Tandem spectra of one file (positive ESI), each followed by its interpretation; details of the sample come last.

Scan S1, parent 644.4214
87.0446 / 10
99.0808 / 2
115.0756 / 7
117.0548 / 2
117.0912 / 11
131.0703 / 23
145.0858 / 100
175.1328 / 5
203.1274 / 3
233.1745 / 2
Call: C30H62NO13+; most likely C30H58O13 as [M+NH4]+. No structure assigned. Estimated probability 0.95. Eluted at 604 s.
Annotated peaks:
175.1328: C9H19O3+
145.0858: C7H13O3+
131.0703: C6H11O3+
117.0912: C6H13O2+
115.0756: C6H11O2+
87.0446: C4H7O2+

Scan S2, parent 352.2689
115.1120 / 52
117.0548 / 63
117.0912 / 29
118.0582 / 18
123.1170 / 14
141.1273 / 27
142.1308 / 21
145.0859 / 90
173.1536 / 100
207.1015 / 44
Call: C17H38NO6+; most likely C17H34O6 as [M+NH4]+. No structure assigned. Estimated probability 0.99. Eluted at 607 s.
Annotated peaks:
173.1536: C10H21O2+ loss of C7H17NO4
145.0859: C7H13O3+
141.1273: C9H17O+
123.1170: C9H15+
117.0912: C6H13O2+
117.0548: C5H9O3+
115.1120: C7H15O+

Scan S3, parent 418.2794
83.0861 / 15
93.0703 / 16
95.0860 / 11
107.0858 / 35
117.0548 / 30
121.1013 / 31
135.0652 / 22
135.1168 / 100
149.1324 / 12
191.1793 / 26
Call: C21H40NO7+; most likely C21H36O7 as [M+NH4]+. No structure assigned. Estimated probability 0.98. Eluted at 609 s.
Annotated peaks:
191.1793: C14H23+
149.1324: C11H17+
135.1168: C10H15+
135.0652: C5H11O4+
121.1013: C9H13+
117.0548: C5H9O3+
107.0858: C8H11+
95.0860: C7H11+
93.0703: C7H9+
83.0861: C6H11+

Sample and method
Source given for the study: environmental samples
MS platform: Q Exactive
Preparation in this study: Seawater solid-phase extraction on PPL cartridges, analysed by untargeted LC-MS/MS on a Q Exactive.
Extract: PPL solid-phase extraction
Material: coastal sea water DOM
Dataset: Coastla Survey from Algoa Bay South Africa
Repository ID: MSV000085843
